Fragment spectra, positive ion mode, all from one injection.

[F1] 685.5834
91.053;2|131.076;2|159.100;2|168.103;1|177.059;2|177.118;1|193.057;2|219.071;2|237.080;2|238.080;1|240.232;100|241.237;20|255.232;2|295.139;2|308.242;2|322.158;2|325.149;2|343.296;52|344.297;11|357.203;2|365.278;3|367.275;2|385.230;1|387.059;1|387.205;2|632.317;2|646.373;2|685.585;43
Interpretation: Ion formula C38H77N4O6+; adduct and structure open. Estimated probability 0.97. It comes off at 4.6 min.
Peak formulas, by exact mass: 240.232 C15H30NO+; 685.585 precursor

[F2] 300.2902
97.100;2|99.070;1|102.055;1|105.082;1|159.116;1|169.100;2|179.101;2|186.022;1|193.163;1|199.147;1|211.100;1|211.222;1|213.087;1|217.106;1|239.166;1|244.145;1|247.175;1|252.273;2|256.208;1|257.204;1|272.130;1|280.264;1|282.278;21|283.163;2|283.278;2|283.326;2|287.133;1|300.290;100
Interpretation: Ion formula C18H38NO2+; adduct and structure open. Estimated probability 1.00. It comes off at 5.5 min.
Peak formulas, by exact mass: 97.100 C7H13+; 102.055 C4H8NO2+; 282.278 C18H36NO+ loss of H2O; 300.290 precursor

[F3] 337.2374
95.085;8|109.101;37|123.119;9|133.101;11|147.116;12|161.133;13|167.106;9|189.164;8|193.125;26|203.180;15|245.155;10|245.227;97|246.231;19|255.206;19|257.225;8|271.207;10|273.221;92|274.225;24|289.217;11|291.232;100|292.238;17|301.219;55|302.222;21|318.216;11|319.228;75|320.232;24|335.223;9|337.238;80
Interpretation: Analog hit: a known compound | C=CC1(C)CC(O)C2(CCC3C(C)(C(=O)O)CCCC3(C)C2=O)C1 | [M+H]+ | delta +2.0157 | +H2. 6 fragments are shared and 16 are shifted. That gives C20H32O4 ([M+H]+). Treat the relationship as a lead only. It comes off at 4.8 min.
Peak formulas, by exact mass: 109.101 C8H13+; 133.101 C10H13+; 147.116 C11H15+; 161.133 C12H17+; 189.164 C14H21+; 245.227 C18H29+ loss of C2H4O4; 257.225 C19H29+ loss of CH4O4; 271.207 C19H27O+ loss of CH6O3; 273.221 C19H29O+ loss of CH2O2 + H2O; 289.217 C19H29O2+ loss of CH4O2; 291.232 C19H31O2+ loss of CH2O2; 301.219 C20H29O2+ loss of 2 H2O; 319.228 C20H31O3+ loss of H2O; 337.238 precursor

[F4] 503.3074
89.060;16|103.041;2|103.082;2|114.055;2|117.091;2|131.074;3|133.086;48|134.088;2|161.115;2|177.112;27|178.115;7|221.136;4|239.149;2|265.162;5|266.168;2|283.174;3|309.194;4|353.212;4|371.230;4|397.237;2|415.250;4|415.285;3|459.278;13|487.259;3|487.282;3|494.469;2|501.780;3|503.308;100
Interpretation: Ion formula C22H47O12+; adduct and structure open. Estimated probability 0.99. It comes off at 2.8 min.
Peak formulas, by exact mass: 89.060 C4H9O2+; 133.086 C6H13O3+; 177.112 C8H17O4+; 221.136 C10H21O5+; 239.149 C10H23O6+; 265.162 C12H25O6+; 283.174 C12H27O7+; 371.230 C16H35O9+; 415.250 C18H39O10+ loss of C4H8O2; 459.278 C20H43O11+ loss of C2H4O; 503.308 precursor

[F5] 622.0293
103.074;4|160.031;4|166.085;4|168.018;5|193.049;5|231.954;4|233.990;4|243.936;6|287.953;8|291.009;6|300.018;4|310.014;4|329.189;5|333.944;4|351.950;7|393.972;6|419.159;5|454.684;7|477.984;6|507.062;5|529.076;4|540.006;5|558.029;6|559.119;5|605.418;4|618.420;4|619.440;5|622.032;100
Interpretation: Unassigned. It comes off at 4.2 min.

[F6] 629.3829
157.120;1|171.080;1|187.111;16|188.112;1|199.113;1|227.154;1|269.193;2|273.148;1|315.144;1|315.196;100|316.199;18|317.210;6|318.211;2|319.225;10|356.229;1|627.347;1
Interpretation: Ion formula C40H53O6+; adduct and structure open. Estimated probability 0.96. It comes off at 5.7 min.
Peak formulas, by exact mass: 187.111 C13H15O+; 315.196 C20H27O3+; 317.210 C20H29O3+; 319.225 C20H31O3+

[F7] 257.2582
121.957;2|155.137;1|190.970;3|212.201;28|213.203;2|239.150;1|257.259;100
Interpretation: C15H33N2O+; most likely C15H32N2O as [M+H]+. No structure assigned. Estimated probability 0.97. It comes off at 4.0 min.
Peak formulas, by exact mass: 212.201 C13H26NO+ loss of C2H7N; 257.259 precursor
Candidates for C15H32N2O [M+H]+, with the chance of each: N-[3-(dimethylamino)propyl]decanamide, CCCCCCCCCC(=O)NCCCN(C)C (25%); N-[2-(dimethylamino)ethyl]undecanamide, CCCCCCCCCCC(=O)NCCN(C)C (7%); something else (68%)

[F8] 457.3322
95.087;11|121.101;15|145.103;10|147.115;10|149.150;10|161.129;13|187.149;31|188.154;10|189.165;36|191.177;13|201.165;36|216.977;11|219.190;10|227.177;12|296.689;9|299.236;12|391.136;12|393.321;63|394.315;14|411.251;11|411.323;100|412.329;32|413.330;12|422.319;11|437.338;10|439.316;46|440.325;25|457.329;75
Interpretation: Ion formula C29H45O4+; adduct and structure open. Estimated probability 0.91. It comes off at 5.5 min.
Peak formulas, by exact mass: 95.087 C7H11+; 121.101 C9H13+; 145.103 C11H13+; 147.115 C11H15+; 187.149 C14H19+; 189.165 C14H21+; 201.165 C15H21+; 227.177 C17H23+; 299.236 C21H31O+; 411.323 C28H43O2+ loss of CH2O2; 439.316 C29H43O3+ loss of H2O; 457.329 precursor

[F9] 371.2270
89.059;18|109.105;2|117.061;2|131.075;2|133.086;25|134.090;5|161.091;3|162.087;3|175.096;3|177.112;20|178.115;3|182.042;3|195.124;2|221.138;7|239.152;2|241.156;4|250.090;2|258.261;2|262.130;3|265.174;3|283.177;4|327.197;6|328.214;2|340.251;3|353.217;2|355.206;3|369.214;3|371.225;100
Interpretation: Ion formula C16H35O9+; adduct and structure open. Class: Organooxygen compounds. Estimated probability 1.00. It comes off at 2.5 min.
Peak formulas, by exact mass: 89.059 C4H9O2+; 133.086 C6H13O3+; 175.096 C8H15O4+; 177.112 C8H17O4+; 195.124 C8H19O5+; 221.138 C10H21O5+; 283.177 C12H27O7+ loss of C4H8O2; 327.197 C14H31O8+ loss of C2H4O; 353.217 C16H33O8+ loss of H2O; 371.225 precursor

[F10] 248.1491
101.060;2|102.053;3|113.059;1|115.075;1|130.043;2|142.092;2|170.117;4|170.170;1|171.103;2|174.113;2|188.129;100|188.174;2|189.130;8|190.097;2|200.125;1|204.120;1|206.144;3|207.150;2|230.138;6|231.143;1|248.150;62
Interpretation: C11H22NO5+; most likely C11H21NO5 as [M+H]+. No structure assigned. Estimated probability 0.96. It comes off at 2.4 min.
Peak formulas, by exact mass: 188.129 C9H18NO3+ loss of C2H4O2; 230.138 C11H20NO4+ loss of H2O; 248.150 precursor
Candidates for C11H21NO5 [M+H]+, with the chance of each: 3-[(2,4-dihydroxy-3,3-dimethylbutanoyl)amino]propyl acetate, CC(=O)OCCCNC(=O)C(O)C(C)(C)CO (16%); CC(=O)OCC(C)(C)C(O)C(=O)NCCCO (in silico) (4%); something else (80%)

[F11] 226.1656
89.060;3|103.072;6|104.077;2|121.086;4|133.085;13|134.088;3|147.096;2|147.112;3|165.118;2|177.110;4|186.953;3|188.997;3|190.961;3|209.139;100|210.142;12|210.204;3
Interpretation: Ion formula C9H24NO5+; adduct and structure open. This ion alone may not settle the call. Estimated probability 0.93. It comes off at 2.1 min.
Peak formulas, by exact mass: 133.085 C6H13O3+ loss of C3H11NO2; 209.139 C9H21O5+ loss of NH3

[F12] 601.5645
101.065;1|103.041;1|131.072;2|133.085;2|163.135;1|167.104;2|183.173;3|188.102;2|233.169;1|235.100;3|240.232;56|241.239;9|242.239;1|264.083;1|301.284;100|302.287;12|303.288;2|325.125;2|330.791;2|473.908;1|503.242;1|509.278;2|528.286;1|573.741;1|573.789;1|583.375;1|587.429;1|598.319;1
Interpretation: Ion formula C34H73N4O4+; adduct and structure open. Estimated probability 0.91. It comes off at 4.7 min.
Peak formulas, by exact mass: 240.232 C15H30NO+; 241.239 C13H29N4+; 301.284 C17H37N2O2+

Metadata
Organism or sample type: Homo sapiens
Instrument: maXis
Preparation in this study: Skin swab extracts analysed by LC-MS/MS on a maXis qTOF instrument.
This injection: material: skin swab extract
Title: skin swabs
Accession: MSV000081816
